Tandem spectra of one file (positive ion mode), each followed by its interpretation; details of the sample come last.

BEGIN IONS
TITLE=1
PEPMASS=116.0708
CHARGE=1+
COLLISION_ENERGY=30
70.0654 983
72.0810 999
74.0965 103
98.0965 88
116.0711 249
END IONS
The ion is C5H10NO2+. Possibly formed in the source. Confidence 0.90. Retention 577 s.
Fragment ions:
m/z 116.0711 C5H10NO2+ (precursor)
m/z 72.0810 C4H10N+ (loss of CO2)
m/z 70.0654 C4H8N+ (loss of CH2O2)

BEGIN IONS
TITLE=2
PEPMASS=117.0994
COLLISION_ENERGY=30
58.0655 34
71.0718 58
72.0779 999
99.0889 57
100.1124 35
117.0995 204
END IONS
No annotation. Retention 583 s.

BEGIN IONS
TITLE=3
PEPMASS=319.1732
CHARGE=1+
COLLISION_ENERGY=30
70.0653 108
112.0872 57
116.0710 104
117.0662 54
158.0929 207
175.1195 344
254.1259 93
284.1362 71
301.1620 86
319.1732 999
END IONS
Ion C11H23N6O5+, likely [M+H]+ of C11H22N6O5; structure open. Class: Polypeptides. Confidence 0.91. Retention 597 s.
Fragment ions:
m/z 319.1732 C11H23N6O5+ (precursor)
m/z 301.1620 C11H21N6O4+ (loss of H2O)
m/z 284.1362 C11H18N5O4+ (loss of H2O + NH3)
m/z 254.1259 C10H16N5O3+ (loss of CH7NO2)
m/z 175.1195 C6H15N4O2+ (loss of C5H8N2O3)
m/z 158.0929 C6H12N3O2+ (loss of C5H11N3O3)
m/z 117.0662 C4H9N2O2+
m/z 116.0710 C5H10NO2+
m/z 112.0872 C5H10N3+
m/z 70.0653 C4H8N+
Ranked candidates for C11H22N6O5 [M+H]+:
Gly-Ser-Arg, NCC(=O)NC(CO)C(=O)NC(CCCN=C(N)N)C(=O)O: 0.36
something else: 0.64

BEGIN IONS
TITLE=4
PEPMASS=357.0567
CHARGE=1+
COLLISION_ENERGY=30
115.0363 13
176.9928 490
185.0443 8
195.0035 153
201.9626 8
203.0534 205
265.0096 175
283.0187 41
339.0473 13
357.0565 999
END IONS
Ion C9H19NaO11P+, likely [M+Na]+ of C9H19O11P; structure open. Confidence 0.99. Retention 595 s.
Fragment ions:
m/z 357.0565 C9H19NaO11P+ (precursor)
m/z 283.0187 C6H13NaO9P+ (loss of C3H6O2)
m/z 265.0096 C6H11NaO8P+ (loss of C3H8O3)
m/z 203.0534 C6H12NaO6+ (loss of C3H7O5P)
m/z 195.0035 C3H9NaO6P+ (loss of C6H10O5)
m/z 176.9928 C3H7NaO5P+ (loss of C6H12O6)
Ranked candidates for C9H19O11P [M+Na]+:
Glycerylphosphoinositol, O=P(O)(OCC(O)CO)OC1C(O)C(O)C(O)C(O)C1O: 0.40
O=P(O)(OC(CO)CO)OC1C(O)C(O)C(O)C(O)C1O (in silico): 0.05
O=P(O)(OCC(O)CO)OC1OC(CO)C(O)C(O)C1O: 0.04
something else: 0.51

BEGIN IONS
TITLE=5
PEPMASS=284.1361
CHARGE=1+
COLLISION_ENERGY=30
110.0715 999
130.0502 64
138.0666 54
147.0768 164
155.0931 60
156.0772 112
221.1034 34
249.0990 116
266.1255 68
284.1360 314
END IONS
Ion C11H18N5O4+, likely [M+H]+ of C11H17N5O4; structure open. Class: Carboxylic acids and derivatives. Confidence 0.99. Retention 589 s.
Fragment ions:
m/z 284.1360 C11H18N5O4+ (precursor)
m/z 266.1255 C11H16N5O3+ (loss of H2O)
m/z 249.0990 C11H13N4O3+ (loss of H2O + NH3)
m/z 156.0772 C6H10N3O2+ (loss of C5H8N2O2)
m/z 155.0931 C6H11N4O+ (loss of C5H7NO3)
m/z 147.0768 C5H11N2O3+ (loss of C6H7N3O)
m/z 138.0666 C6H8N3O+ (loss of C5H10N2O3)
m/z 130.0502 C5H8NO3+ (loss of C6H10N4O)
m/z 110.0715 C5H8N3+ (loss of C6H10N2O4)
Ranked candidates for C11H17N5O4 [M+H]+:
Histidylglutamine, NC(=O)CCC(NC(=O)C(N)Cc1c[nH]cn1)C(=O)O: 0.10
glutaminylhistidine, NC(=O)CCC(N)C(=O)NC(Cc1cnc[nH]1)C(=O)O: 0.04
something else: 0.86

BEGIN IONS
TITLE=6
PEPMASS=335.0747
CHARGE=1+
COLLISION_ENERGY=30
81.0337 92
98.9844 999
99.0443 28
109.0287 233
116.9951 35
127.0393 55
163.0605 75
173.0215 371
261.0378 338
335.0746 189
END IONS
Ion C9H20O11P+, likely [M+H]+ of C9H19O11P; structure open. Class: Glycerophospholipids. Confidence 1.00. Retention 594 s.
Fragment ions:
m/z 335.0746 C9H20O11P+ (precursor)
m/z 261.0378 C6H14O9P+ (loss of C3H6O2)
m/z 173.0215 C3H10O6P+ (loss of C6H10O5)
m/z 163.0605 C6H11O5+ (loss of C3H9O6P)
m/z 127.0393 C6H7O3+
m/z 109.0287 C6H5O2+
m/z 98.9844 H4O4P+
m/z 81.0337 C5H5O+
Ranked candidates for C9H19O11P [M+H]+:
Glycerylphosphoinositol, O=P(O)(OCC(O)CO)OC1C(O)C(O)C(O)C(O)C1O: 0.39
O=P(O)(OCC(O)CO)OC1OC(CO)C(O)C(O)C1O: 0.04
O=P(O)(OC(CO)CO)OC1C(O)C(O)C(O)C(O)C1O (in silico): 0.03
something else: 0.54

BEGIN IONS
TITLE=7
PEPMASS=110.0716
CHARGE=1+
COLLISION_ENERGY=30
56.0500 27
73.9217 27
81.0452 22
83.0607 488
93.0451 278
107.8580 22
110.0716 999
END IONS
The ion is C5H8N3+. Possibly formed in the source. Confidence 1.00. Retention 572 s.
Fragment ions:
m/z 110.0716 C5H8N3+ (precursor)
m/z 93.0451 C5H5N2+ (loss of NH3)
m/z 83.0607 C4H7N2+ (loss of HCN)
m/z 81.0452 C4H5N2+ (loss of CH3N)
m/z 56.0500 C3H6N+ (loss of C2H2N2)

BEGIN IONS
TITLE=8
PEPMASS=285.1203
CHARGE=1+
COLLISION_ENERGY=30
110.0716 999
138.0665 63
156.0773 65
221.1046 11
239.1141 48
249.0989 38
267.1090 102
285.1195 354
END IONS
Ion C11H17N4O5+, likely [M+H]+ of C11H16N4O5; structure open. Class: Carboxylic acids and derivatives. Confidence 0.96. Retention 584 s.
Fragment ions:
m/z 285.1195 C11H17N4O5+ (precursor)
m/z 267.1090 C11H15N4O4+ (loss of H2O)
m/z 239.1141 C10H15N4O3+ (loss of CH2O2)
m/z 156.0773 C6H10N3O2+ (loss of C5H7NO3)
m/z 138.0665 C6H8N3O+ (loss of C5H9NO4)
m/z 110.0716 C5H8N3+ (loss of C6H9NO5)
Ranked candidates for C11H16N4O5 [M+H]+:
Glutamylhistidine, NC(CCC(=O)O)C(=O)NC(Cc1c[nH]cn1)C(=O)O: 0.22
something else: 0.78

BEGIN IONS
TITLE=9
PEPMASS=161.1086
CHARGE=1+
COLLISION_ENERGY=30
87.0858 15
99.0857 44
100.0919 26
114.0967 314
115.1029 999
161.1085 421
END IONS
No annotation. Retention 582 s.

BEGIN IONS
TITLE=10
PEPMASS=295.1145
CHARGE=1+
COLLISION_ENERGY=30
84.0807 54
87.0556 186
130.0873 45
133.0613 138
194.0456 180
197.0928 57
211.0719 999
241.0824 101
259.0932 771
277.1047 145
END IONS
Ion C10H19N2O8+, likely [M+H]+ of C10H18N2O8; structure open. Class: Carboxylic acids and derivatives. Confidence 0.98. Retention 603 s.
Fragment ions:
m/z 277.1047 C10H17N2O7+ (loss of H2O)
m/z 259.0932 C10H15N2O6+ (loss of 2 H2O)
m/z 241.0824 C10H13N2O5+ (loss of 3 H2O)
m/z 211.0719 C9H11N2O4+ (loss of CH8O4)
m/z 197.0928 C9H13N2O3+ (loss of CH6O5)
m/z 194.0456 C9H8NO4+ (loss of CH11NO4)
m/z 133.0613 C4H9N2O3+ (loss of C6H10O5)
m/z 130.0873 C6H12NO2+ (loss of C4H7NO6)
m/z 87.0556 C3H7N2O+
m/z 84.0807 C5H10N+
Ranked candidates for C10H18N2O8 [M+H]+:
Fructose-asparagine, NC(=O)CC(NCC(=O)C(O)C(O)C(O)CO)C(=O)O: 0.16
NC(=O)CC(NCC1(O)OCC(O)C(O)C1O)C(=O)O: 0.04
NC(=O)CC(NC(C=O)C(O)C(O)C(O)CO)C(=O)O (in silico): 0.04
something else: 0.76

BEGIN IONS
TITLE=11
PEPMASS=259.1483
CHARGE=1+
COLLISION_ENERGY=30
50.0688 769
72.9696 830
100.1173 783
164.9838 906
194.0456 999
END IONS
Not annotated. Retention 602 s.

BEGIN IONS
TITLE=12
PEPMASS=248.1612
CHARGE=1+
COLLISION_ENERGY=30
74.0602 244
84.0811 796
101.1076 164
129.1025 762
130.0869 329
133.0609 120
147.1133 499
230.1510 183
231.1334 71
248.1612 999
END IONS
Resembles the [M+H]+ spectrum of Alpha-Aspartyl-lysine (NCCCCC(NC(=O)C(N)CC(=O)O)C(=O)O, m/z 262.1397); the precursor differs by +H2 -O. That gives C10H21N3O4 ([M+H]+). Treat the relationship as a lead only. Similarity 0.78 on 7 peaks. Retention 593 s.
Fragment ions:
m/z 248.1612 C10H22N3O4+ (precursor)
m/z 230.1510 C10H20N3O3+ (loss of H2O)
m/z 147.1133 C6H15N2O2+ (loss of C4H7NO2)
m/z 130.0869 C6H12NO2+ (loss of C4H10N2O2)
m/z 129.1025 C6H13N2O+ (loss of C4H9NO3)
m/z 101.1076 C5H13N2+ (loss of C5H9NO4)
m/z 84.0811 C5H10N+ (loss of C5H12N2O4)
m/z 74.0602 C3H8NO+ (loss of C7H14N2O3)

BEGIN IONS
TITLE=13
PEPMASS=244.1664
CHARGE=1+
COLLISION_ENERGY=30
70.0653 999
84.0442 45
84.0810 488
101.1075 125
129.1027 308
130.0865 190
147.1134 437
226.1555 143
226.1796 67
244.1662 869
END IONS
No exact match. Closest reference: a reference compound, CCCC=CC(=O)NC(CCCCN)C(=O)O ([M+H]+ 243.1703), shifted by +0.9952 (+N -CH). That gives C11H21N3O3 ([M+H]+). Treat the relationship as a lead only. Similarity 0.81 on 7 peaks. Retention 575 s.
Fragment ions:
m/z 244.1662 C11H22N3O3+ (precursor)
m/z 226.1555 C11H20N3O2+ (loss of H2O)
m/z 147.1134 C6H15N2O2+ (loss of C5H7NO)
m/z 130.0865 C6H12NO2+ (loss of C5H10N2O)
m/z 129.1027 C6H13N2O+ (loss of C5H9NO2)
m/z 101.1075 C5H13N2+ (loss of C6H9NO3)
m/z 84.0810 C5H10N+ (loss of C6H12N2O3)
m/z 84.0442 C4H6NO+ (loss of C7H16N2O2)
m/z 70.0653 C4H8N+ (loss of C7H14N2O3)

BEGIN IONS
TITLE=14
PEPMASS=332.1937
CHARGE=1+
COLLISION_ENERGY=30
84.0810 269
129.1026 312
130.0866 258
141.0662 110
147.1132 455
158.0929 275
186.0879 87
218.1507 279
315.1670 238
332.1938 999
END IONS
Ion C13H26N5O5+, likely [M+H]+ of C13H25N5O5; structure open. Class: Polypeptides. Confidence 0.98. Retention 594 s.
Fragment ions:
m/z 332.1938 C13H26N5O5+ (precursor)
m/z 315.1670 C13H23N4O5+ (loss of NH3)
m/z 218.1507 C9H20N3O3+ (loss of C4H6N2O2)
m/z 186.0879 C7H12N3O3+ (loss of C6H14N2O2)
m/z 158.0929 C6H12N3O2+ (loss of C7H14N2O3)
m/z 147.1132 C6H15N2O2+ (loss of C7H11N3O3)
m/z 141.0662 C6H9N2O2+ (loss of C7H17N3O3)
m/z 130.0866 C6H12NO2+
m/z 129.1026 C6H13N2O+
m/z 84.0810 C5H10N+
Ranked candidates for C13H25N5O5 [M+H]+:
asparagylalanyllysine, CC(NC(=O)C(N)CC(N)=O)C(=O)NC(CCCCN)C(=O)O: 0.24
CC(NC(=O)CNC(=O)CN)C(=O)NC(CCCCN)C(=O)O (in silico): 0.03
something else: 0.73

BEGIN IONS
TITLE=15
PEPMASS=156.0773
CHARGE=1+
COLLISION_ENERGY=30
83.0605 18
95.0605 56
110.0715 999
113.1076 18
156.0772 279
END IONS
The ion is C6H10N3O2+. Class: Carboxylic acids and derivatives. Possibly formed in the source. Confidence 1.00. Retention 573 s.
Fragment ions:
m/z 156.0772 C6H10N3O2+ (precursor)
m/z 110.0715 C5H8N3+ (loss of CH2O2)
m/z 95.0605 C5H7N2+ (loss of CH3NO2)

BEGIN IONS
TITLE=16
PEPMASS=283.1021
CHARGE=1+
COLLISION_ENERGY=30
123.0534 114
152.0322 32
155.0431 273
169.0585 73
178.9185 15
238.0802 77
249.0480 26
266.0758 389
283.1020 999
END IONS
Ion C9H16N4NaO5+, likely [M+Na]+ of C9H16N4O5; structure open. Class: Carboxylic acids and derivatives. Confidence 1.00. Retention 573 s.
Fragment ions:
m/z 283.1020 C9H16N4NaO5+ (precursor)
m/z 266.0758 C9H13N3NaO5+ (loss of NH3)
m/z 238.0802 C8H13N3NaO4+ (loss of CH3NO)
m/z 169.0585 C5H10N2NaO3+ (loss of C4H6N2O2)
m/z 155.0431 C4H8N2NaO3+ (loss of C5H8N2O2)
m/z 152.0322 C5H7NNaO3+ (loss of C4H9N3O2)
m/z 123.0534 C4H8N2NaO+ (loss of C5H8N2O4)
Ranked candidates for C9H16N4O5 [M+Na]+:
Asn-Gln, NC(=O)CCC(NC(=O)C(N)CC(N)=O)C(=O)O: 0.45
Glutaminyl-asparagine, NC(=O)CCC(N)C(=O)NC(CC(N)=O)C(=O)O: 0.06
something else: 0.49

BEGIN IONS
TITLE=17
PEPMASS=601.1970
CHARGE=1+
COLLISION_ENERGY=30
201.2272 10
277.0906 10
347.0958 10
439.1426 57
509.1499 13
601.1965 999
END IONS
Ion C21H38NaO18+, likely [M+Na]+ of C21H38O18; structure open. Class: Glycerolipids. Confidence 0.99. Retention 602 s.
Fragment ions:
m/z 601.1965 C21H38NaO18+ (precursor)
m/z 439.1426 C15H28NaO13+ (loss of C6H10O5)
m/z 347.0958 C12H20NaO10+
m/z 277.0906 C9H18NaO8+
Ranked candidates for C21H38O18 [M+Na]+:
OCC(O)COC1OC(CO)C(O)C(OC2OC(CO)C(O)C(OC3OC(CO)C(O)C(O)C3O)C2O)C1O: 0.05
OCC(CO)OC1OC(CO)C(OC2OC(CO)C(OC3OC(CO)C(O)C(O)C3O)C(O)C2O)C(O)C1O: 0.04
OCC(O)COC1OC(C(O)CO)C(O)C1OC1OC(C(O)CO)C(O)C1OC1OC(C(O)CO)C(O)C1O: 0.03
something else: 0.88

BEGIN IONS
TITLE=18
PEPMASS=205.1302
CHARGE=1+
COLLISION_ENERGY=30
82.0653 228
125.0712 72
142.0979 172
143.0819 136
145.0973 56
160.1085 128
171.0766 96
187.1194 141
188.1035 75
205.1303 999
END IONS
Ion C7H17N4O3+, likely [M+H]+ of C7H16N4O3; structure open. Class: Carboxylic acids and derivatives. Confidence 0.96. Retention 578 s.
Fragment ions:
m/z 205.1303 C7H17N4O3+ (precursor)
m/z 188.1035 C7H14N3O3+ (loss of NH3)
m/z 187.1194 C7H15N4O2+ (loss of H2O)
m/z 160.1085 C6H14N3O2+ (loss of CH3NO)
m/z 145.0973 C6H13N2O2+ (loss of CH4N2O)
m/z 143.0819 C6H11N2O2+ (loss of CH6N2O)
m/z 142.0979 C6H12N3O+ (loss of CH5NO2)
m/z 125.0712 C6H9N2O+ (loss of CH8N2O2)
m/z 82.0653 C5H8N+ (loss of C2H9N3O3)

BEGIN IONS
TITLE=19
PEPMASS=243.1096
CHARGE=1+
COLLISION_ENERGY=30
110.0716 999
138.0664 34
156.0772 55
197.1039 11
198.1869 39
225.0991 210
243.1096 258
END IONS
The ion is C9H15N4O4+. Class: Carboxylic acids and derivatives. Confidence 1.00. Retention 588 s.
Fragment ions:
m/z 243.1096 C9H15N4O4+ (precursor)
m/z 225.0991 C9H13N4O3+ (loss of H2O)
m/z 156.0772 C6H10N3O2+ (loss of C3H5NO2)
m/z 110.0716 C5H8N3+ (loss of C4H7NO4)

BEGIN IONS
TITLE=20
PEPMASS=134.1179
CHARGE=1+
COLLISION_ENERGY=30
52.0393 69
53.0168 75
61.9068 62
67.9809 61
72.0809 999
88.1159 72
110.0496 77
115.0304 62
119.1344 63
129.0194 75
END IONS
Ion C6H16NO2+, likely [M+H]+ of C6H15NO2; structure open. Confidence 0.92. Retention 611 s.
Fragment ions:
m/z 72.0809 C4H10N+ (loss of C2H6O2)

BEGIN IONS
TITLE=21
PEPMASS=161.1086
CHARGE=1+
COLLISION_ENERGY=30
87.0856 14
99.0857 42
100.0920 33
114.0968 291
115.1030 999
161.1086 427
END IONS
No confident match or formula. Retention 572 s.

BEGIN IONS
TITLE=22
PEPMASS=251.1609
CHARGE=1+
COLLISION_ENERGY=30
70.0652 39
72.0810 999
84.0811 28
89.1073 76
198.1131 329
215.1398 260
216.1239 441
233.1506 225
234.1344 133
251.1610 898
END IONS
Ion C10H23N2O5+, likely [M+H]+ of C10H22N2O5; structure open. Class: Organooxygen compounds. Confidence 1.00. Retention 596 s.
Fragment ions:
m/z 251.1610 C10H23N2O5+ (precursor)
m/z 234.1344 C10H20NO5+ (loss of NH3)
m/z 233.1506 C10H21N2O4+ (loss of H2O)
m/z 216.1239 C10H18NO4+ (loss of H2O + NH3)
m/z 215.1398 C10H19N2O3+ (loss of 2 H2O)
m/z 198.1131 C10H16NO3+ (loss of 2 H2O + NH3)
m/z 89.1073 C4H13N2+ (loss of C6H10O5)
m/z 72.0810 C4H10N+ (loss of C6H13NO5)
Ranked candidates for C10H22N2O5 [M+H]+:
NCCCCNCC(=O)C(O)C(O)C(O)CO (in silico): 0.05
NCCCCNC1C(O)OC(CO)C(O)C1O (in silico): 0.04
NCCCCNCC1(O)OC(CO)C(O)C1O (in silico): 0.04
NCCCCNC(C=O)C(O)C(O)C(O)CO (in silico): 0.03
something else: 0.84

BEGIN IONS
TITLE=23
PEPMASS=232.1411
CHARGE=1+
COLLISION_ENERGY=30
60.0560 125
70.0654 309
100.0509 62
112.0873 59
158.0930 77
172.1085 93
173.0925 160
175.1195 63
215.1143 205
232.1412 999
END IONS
The ion is C8H18N5O3+. Class: Carboxylic acids and derivatives. Confidence 1.00. Retention 593 s.
Fragment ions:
m/z 232.1412 C8H18N5O3+ (precursor)
m/z 215.1143 C8H15N4O3+ (loss of NH3)
m/z 175.1195 C6H15N4O2+ (loss of C2H3NO)
m/z 173.0925 C7H13N2O3+ (loss of CH5N3)
m/z 172.1085 C7H14N3O2+ (loss of CH4N2O)
m/z 158.0930 C6H12N3O2+ (loss of C2H6N2O)
m/z 112.0873 C5H10N3+ (loss of C3H8N2O3)
m/z 100.0509 C3H6N3O+ (loss of C5H12N2O2)
m/z 70.0654 C4H8N+ (loss of C4H10N4O3)

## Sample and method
Organism or sample type: Homo sapiens
Acquired on: Thermo Q Exactive Plus Orbitrap
Sample metadata: method: HILIC, positive mode; time: time point 5; material: jejunum lumen supernatant; factor: Time point 5
Data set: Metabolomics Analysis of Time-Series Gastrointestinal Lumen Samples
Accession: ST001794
